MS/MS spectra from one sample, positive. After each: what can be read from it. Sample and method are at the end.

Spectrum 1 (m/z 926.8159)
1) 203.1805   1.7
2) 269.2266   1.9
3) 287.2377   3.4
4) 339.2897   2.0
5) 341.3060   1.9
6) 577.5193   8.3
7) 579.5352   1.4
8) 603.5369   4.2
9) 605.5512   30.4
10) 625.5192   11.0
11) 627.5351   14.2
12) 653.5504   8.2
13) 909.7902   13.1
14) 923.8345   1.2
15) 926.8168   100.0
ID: Level 3: TG 56:5 | C59H104O6 | [M+NH4]+. tR 638 s.
Annotated peaks: m/z 203.1805 C15H23+ | m/z 269.2266 C20H29+ | m/z 287.2377 C20H31O+ | m/z 339.2897 C21H39O3+ | m/z 341.3060 C21H41O3+ | m/z 577.5193 C37H69O4+ | m/z 579.5352 C37H71O4+ | m/z 603.5369 C39H71O4+ | m/z 605.5512 C39H73O4+ | m/z 625.5192 C41H69O4+ | m/z 627.5351 C41H71O4+ | m/z 653.5504 C43H73O4+ | m/z 909.7902 C59H105O6+ (NH3 lost) | m/z 926.8168 precursor

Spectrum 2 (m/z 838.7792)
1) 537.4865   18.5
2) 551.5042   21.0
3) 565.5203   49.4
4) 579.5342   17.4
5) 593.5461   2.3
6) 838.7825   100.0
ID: Best ion formula, uncertain: C52H104NO6+. tR 645 s.
Annotated peaks: m/z 537.4865 C34H65O4+ | m/z 551.5042 C35H67O4+ | m/z 565.5203 C36H69O4+ | m/z 579.5342 C37H71O4+ | m/z 838.7825 precursor

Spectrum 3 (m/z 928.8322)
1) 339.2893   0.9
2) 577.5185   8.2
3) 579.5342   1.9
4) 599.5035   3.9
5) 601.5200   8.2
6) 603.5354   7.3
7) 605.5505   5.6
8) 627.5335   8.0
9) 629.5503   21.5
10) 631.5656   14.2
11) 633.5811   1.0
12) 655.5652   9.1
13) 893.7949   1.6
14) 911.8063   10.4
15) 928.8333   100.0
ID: triacylglycerol; TG 56:4; C59H106O6; [M+NH4]+. Sum composition; the individual chains are not resolved. tR 645 s.
Annotated peaks: m/z 339.2893 C21H39O3+ | m/z 577.5185 C37H69O4+ | m/z 579.5342 C37H71O4+ | m/z 599.5035 C39H67O4+ | m/z 601.5200 C39H69O4+ | m/z 603.5354 C39H71O4+ | m/z 605.5505 C39H73O4+ | m/z 627.5335 C41H71O4+ | m/z 629.5503 C41H73O4+ | m/z 631.5656 C41H75O4+ | m/z 633.5811 C41H77O4+ | m/z 655.5652 C43H75O4+ | m/z 893.7949 C59H105O5+ (H2O + NH3 lost) | m/z 911.8063 C59H107O6+ (NH3 lost) | m/z 928.8333 precursor

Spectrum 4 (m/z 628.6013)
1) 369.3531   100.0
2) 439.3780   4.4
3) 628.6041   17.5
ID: Level 3: CE 15:0 | C42H74O2 | [M+NH4]+. tR 654 s.
Annotated peaks: m/z 369.3531 C27H45+ | m/z 628.6041 precursor

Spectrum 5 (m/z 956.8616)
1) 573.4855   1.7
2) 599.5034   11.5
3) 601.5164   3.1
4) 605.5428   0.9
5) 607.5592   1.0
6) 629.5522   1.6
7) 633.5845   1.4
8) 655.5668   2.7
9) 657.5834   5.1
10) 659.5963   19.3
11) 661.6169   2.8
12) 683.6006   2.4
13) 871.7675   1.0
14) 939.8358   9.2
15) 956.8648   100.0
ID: triacylglycerol; TG 58:4; C61H110O6; [M+NH4]+. tR 659 s.
Annotated peaks: m/z 573.4855 C37H65O4+ | m/z 599.5034 C39H67O4+ | m/z 601.5164 C39H69O4+ | m/z 629.5522 C41H73O4+ | m/z 633.5845 C41H77O4+ | m/z 655.5668 C43H75O4+ | m/z 657.5834 C43H77O4+ | m/z 659.5963 C43H79O4+ | m/z 661.6169 C43H81O4+ | m/z 683.6006 C45H79O4+ | m/z 939.8358 C61H111O6+ (NH3 lost) | m/z 956.8648 precursor

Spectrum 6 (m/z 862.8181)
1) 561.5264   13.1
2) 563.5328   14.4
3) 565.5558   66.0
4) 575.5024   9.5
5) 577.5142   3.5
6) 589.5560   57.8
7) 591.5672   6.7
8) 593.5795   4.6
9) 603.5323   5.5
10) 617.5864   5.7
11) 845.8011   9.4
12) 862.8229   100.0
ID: Best ion formula, uncertain: C55H108NO5+. tR 664 s.
Annotated peaks: m/z 561.5264 C37H69O3+ | m/z 565.5558 C37H73O3+ | m/z 589.5560 C39H73O3+ | m/z 617.5864 C41H77O3+ | m/z 845.8011 C55H105O5+ (NH3 lost) | m/z 862.8229 precursor

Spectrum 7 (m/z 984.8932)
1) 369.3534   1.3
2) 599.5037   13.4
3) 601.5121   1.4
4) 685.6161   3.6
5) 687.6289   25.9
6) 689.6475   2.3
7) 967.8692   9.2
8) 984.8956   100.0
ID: Lipid: TG 60:4 (C63H114O6, [M+NH4]+). tR 674 s.
Annotated peaks: m/z 369.3534 C27H45+ | m/z 599.5037 C39H67O4+ | m/z 685.6161 C45H81O4+ | m/z 687.6289 C45H83O4+ | m/z 689.6475 C45H85O4+ | m/z 967.8692 C63H115O6+ (NH3 lost) | m/z 984.8956 precursor

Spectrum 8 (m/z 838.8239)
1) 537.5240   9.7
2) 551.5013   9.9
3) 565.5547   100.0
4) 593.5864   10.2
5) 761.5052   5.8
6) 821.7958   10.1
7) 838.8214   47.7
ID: Best ion formula, uncertain: C53H108NO5+. tR 675 s.
Annotated peaks: m/z 537.5240 C35H69O3+ | m/z 565.5547 C37H73O3+ | m/z 593.5864 C39H77O3+ | m/z 821.7958 C53H105O5+ (NH3 lost) | m/z 838.8214 precursor

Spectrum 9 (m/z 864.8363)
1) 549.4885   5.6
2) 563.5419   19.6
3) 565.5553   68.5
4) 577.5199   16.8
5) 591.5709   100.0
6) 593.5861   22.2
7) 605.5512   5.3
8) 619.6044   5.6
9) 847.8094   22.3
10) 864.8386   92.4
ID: Best ion formula, uncertain: C55H110NO5+. tR 676 s.
Annotated peaks: m/z 563.5419 C37H71O3+ | m/z 565.5553 C37H73O3+ | m/z 591.5709 C39H75O3+ | m/z 593.5861 C39H77O3+ | m/z 619.6044 C41H79O3+ | m/z 847.8094 C55H107O5+ (NH3 lost) | m/z 864.8386 precursor

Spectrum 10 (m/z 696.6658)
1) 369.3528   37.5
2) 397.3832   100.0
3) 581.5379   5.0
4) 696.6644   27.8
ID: SE 29:1/18:1, CCCCCCCCC=CCCCCCCCC(=O)OC1CCC2(C)C(=CCC3C2CCC2(C)C(C(C)CCC(CC)C(C)C)CCC32)C1 or a close isomer (C47H82O2, [M+NH4]+). Likely class: Steroids and steroid derivatives. tR 678 s.
Annotated peaks: m/z 369.3528 C27H45+ | m/z 397.3832 C29H49+ | m/z 696.6644 precursor
Possible structures for C47H82O2 [M+NH4]+ (probability): SE 29:1/18:1, CCCCCCCCC=CCCCCCCCC(=O)OC1CCC2(C)C(=CCC3C2CCC2(C)C(C(C)CCC(CC)C(C)C)CCC32)C1 0.28 | something else 0.72

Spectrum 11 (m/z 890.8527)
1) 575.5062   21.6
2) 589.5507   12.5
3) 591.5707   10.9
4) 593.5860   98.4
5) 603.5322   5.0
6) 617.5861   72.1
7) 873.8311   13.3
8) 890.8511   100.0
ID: Best ion formula, uncertain: C57H112NO5+. tR 678 s.
Annotated peaks: m/z 591.5707 C39H75O3+ | m/z 593.5860 C39H77O3+ | m/z 617.5861 C41H77O3+ | m/z 873.8311 C57H109O5+ (NH3 lost) | m/z 890.8511 precursor

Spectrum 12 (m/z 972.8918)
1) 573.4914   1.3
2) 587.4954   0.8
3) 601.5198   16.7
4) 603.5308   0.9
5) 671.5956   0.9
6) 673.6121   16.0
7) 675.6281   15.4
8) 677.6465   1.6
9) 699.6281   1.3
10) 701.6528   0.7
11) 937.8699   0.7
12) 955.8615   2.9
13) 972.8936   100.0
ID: [M+NH4]+ of TG 59:3, C62H114O6 (rule-based lipid annotation). tR 679 s.
Annotated peaks: m/z 573.4914 C37H65O4+ | m/z 601.5198 C39H69O4+ | m/z 671.5956 C44H79O4+ | m/z 673.6121 C44H81O4+ | m/z 675.6281 C44H83O4+ | m/z 677.6465 C44H85O4+ | m/z 699.6281 C46H83O4+ | m/z 972.8936 precursor

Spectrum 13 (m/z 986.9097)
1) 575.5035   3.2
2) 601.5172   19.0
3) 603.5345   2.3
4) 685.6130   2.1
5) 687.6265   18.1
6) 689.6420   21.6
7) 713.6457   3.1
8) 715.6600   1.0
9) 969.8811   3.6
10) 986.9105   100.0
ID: [M+NH4]+ of TG 60:3, C63H116O6 (rule-based lipid annotation). tR 686 s.
Annotated peaks: m/z 575.5035 C37H67O4+ | m/z 601.5172 C39H69O4+ | m/z 603.5345 C39H71O4+ | m/z 685.6130 C45H81O4+ | m/z 687.6265 C45H83O4+ | m/z 689.6420 C45H85O4+ | m/z 713.6457 C47H85O4+ | m/z 715.6600 C47H87O4+ | m/z 969.8811 C63H117O6+ (NH3 lost) | m/z 986.9105 precursor

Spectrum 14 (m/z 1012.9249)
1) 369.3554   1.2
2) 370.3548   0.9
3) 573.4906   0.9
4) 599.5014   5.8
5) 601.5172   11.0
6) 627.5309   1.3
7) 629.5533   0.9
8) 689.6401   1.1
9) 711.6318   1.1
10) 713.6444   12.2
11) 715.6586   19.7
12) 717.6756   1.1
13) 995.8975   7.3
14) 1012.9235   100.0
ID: triacylglycerol; TG 62:4; C65H118O6; [M+NH4]+. tR 686 s.
Annotated peaks: m/z 573.4906 C37H65O4+ | m/z 599.5014 C39H67O4+ | m/z 601.5172 C39H69O4+ | m/z 629.5533 C41H73O4+ | m/z 711.6318 C47H83O4+ | m/z 713.6444 C47H85O4+ | m/z 715.6586 C47H87O4+ | m/z 717.6756 C47H89O4+ | m/z 995.8975 C65H119O6+ (NH3 lost) | m/z 1012.9235 precursor

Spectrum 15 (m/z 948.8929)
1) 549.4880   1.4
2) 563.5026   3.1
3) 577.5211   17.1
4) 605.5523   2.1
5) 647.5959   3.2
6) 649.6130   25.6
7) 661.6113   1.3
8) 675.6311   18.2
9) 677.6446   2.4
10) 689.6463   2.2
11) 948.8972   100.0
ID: Level 3: TG 57:1 | C60H114O6 | [M+NH4]+. Only the total of carbons and double bonds is known. tR 689 s.
Annotated peaks: m/z 549.4880 C35H65O4+ | m/z 563.5026 C36H67O4+ | m/z 577.5211 C37H69O4+ | m/z 605.5523 C39H73O4+ | m/z 647.5959 C42H79O4+ | m/z 649.6130 C42H81O4+ | m/z 661.6113 C43H81O4+ | m/z 675.6311 C44H83O4+ | m/z 677.6446 C44H85O4+ | m/z 689.6463 C45H85O4+ | m/z 948.8972 precursor

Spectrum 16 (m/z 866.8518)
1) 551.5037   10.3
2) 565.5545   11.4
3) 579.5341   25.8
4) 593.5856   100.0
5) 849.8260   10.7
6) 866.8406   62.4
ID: Best ion formula, uncertain: C55H112NO5+. tR 691 s.
Annotated peaks: m/z 565.5545 C37H73O3+ | m/z 593.5856 C39H77O3+ | m/z 849.8260 C55H109O5+ (NH3 lost)

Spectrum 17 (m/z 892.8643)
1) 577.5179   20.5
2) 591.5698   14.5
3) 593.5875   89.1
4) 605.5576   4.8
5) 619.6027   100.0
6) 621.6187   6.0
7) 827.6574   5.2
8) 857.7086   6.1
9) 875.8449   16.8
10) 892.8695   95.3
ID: Best ion formula, uncertain: C57H114NO5+. tR 691 s.
Annotated peaks: m/z 591.5698 C39H75O3+ | m/z 593.5875 C39H77O3+ | m/z 619.6027 C41H79O3+ | m/z 621.6187 C41H81O3+ | m/z 875.8449 C57H111O5+ (NH3 lost) | m/z 892.8695 precursor

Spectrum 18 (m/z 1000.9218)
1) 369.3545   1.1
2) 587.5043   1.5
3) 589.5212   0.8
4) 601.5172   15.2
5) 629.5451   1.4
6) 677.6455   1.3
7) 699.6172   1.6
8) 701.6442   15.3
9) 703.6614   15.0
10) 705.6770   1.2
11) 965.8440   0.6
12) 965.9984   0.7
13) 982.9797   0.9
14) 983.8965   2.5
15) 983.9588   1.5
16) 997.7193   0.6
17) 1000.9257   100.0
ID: Lipid: TG 61:3 (C64H118O6, [M+NH4]+). tR 697 s.
Annotated peaks: m/z 369.3545 C27H45+ | m/z 587.5043 C38H67O4+ | m/z 589.5212 C38H69O4+ | m/z 601.5172 C39H69O4+ | m/z 677.6455 C44H85O4+ | m/z 699.6172 C45H81NO4+• | m/z 701.6442 C46H85O4+ | m/z 703.6614 C46H87O4+ | m/z 705.6770 C46H89O4+ | m/z 983.8965 C64H119O6+ (NH3 lost) | m/z 1000.9257 precursor

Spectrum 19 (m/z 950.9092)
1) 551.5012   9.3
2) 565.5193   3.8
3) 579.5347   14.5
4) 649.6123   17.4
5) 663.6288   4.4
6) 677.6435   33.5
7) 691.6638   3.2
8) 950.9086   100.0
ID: triacylglycerol; TG 57:0; C60H116O6; [M+NH4]+. tR 704 s.
Annotated peaks: m/z 551.5012 C35H67O4+ | m/z 565.5193 C36H69O4+ | m/z 579.5347 C37H71O4+ | m/z 649.6123 C42H81O4+ | m/z 663.6288 C43H83O4+ | m/z 677.6435 C44H85O4+ | m/z 691.6638 C45H87O4+ | m/z 950.9086 precursor

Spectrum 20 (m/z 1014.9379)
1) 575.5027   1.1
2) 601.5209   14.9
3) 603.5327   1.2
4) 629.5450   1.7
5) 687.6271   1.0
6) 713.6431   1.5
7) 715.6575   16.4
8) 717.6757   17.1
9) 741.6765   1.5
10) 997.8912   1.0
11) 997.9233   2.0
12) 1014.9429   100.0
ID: Level 3: TG 62:3 | C65H120O6 | [M+NH4]+. tR 705 s.
Annotated peaks: m/z 575.5027 C37H67O4+ | m/z 601.5209 C39H69O4+ | m/z 603.5327 C39H71O4+ | m/z 687.6271 C45H83O4+ | m/z 713.6431 C47H85O4+ | m/z 715.6575 C47H87O4+ | m/z 717.6757 C47H89O4+ | m/z 741.6765 C49H89O4+ | m/z 997.9233 C65H121O6+ (NH3 lost) | m/z 1014.9429 precursor

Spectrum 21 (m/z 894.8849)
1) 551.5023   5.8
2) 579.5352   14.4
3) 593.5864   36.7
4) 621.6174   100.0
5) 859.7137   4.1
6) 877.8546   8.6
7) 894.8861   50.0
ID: Best ion formula, uncertain: C57H116NO5+. tR 709 s.
Annotated peaks: m/z 593.5864 C39H77O3+ | m/z 621.6174 C41H81O3+ | m/z 877.8546 C57H113O5+ (NH3 lost) | m/z 894.8861 precursor

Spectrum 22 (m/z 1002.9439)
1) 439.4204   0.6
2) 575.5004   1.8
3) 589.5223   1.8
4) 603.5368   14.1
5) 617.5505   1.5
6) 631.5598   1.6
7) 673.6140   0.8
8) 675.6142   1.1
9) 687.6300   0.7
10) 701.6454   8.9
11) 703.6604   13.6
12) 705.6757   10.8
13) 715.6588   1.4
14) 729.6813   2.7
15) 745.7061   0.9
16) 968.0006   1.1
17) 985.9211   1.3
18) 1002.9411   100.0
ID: Lipid: TG 61:2 (C64H120O6, [M+NH4]+). Sum composition; the individual chains are not resolved. tR 710 s.
Annotated peaks: m/z 589.5223 C38H69O4+ | m/z 603.5368 C39H71O4+ | m/z 617.5505 C40H73O4+ | m/z 673.6140 C44H81O4+ | m/z 687.6300 C45H83O4+ | m/z 701.6454 C46H85O4+ | m/z 703.6604 C46H87O4+ | m/z 705.6757 C46H89O4+ | m/z 715.6588 C47H87O4+ | m/z 729.6813 C48H89O4+ | m/z 745.7061 C49H93O4+ | m/z 985.9211 C64H121O6+ (NH3 lost) | m/z 1002.9411 precursor

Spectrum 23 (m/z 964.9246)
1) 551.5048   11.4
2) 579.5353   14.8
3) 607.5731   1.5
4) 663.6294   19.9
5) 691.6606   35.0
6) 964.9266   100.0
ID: Lipid: TG 58:0 (C61H118O6, [M+NH4]+). tR 717 s.
Annotated peaks: m/z 551.5048 C35H67O4+ | m/z 579.5353 C37H71O4+ | m/z 663.6294 C43H83O4+ | m/z 691.6606 C45H87O4+ | m/z 964.9266 precursor

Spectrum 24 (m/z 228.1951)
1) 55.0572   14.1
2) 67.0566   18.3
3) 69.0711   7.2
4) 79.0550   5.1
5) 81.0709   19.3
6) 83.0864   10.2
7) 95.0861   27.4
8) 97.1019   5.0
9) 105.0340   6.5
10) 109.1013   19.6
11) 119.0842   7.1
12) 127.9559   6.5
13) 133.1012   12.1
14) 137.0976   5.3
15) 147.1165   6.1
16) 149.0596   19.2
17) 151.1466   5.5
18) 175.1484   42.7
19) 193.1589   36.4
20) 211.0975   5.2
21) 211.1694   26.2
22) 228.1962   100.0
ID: Ion formula C13H26NO2+; adduct and structure open. Likely class: Fatty Acyls. tR 1081 s.
Annotated peaks: m/z 69.0711 C5H9+ | m/z 79.0550 C6H7+ | m/z 81.0709 C6H9+ | m/z 83.0864 C6H11+ | m/z 95.0861 C7H11+ | m/z 97.1019 C7H13+ | m/z 109.1013 C8H13+ | m/z 133.1012 C10H13+ (C3H13NO2 lost) | m/z 147.1165 C11H15+ (C2H11NO2 lost) | m/z 175.1484 C13H19+ (2 H2O + NH3 lost) | m/z 193.1589 C13H21O+ (H2O + NH3 lost) | m/z 211.1694 C13H23O2+ (NH3 lost) | m/z 228.1962 precursor

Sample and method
Sample origin: Rattus norvegicus
Material: plasma
Genotype: high capacity runner
Method: reversed phase LC-QTOF
Treatment: ad libitum feeding
Time: 52 weeks of diet
Feeding state: Fast
Dataset: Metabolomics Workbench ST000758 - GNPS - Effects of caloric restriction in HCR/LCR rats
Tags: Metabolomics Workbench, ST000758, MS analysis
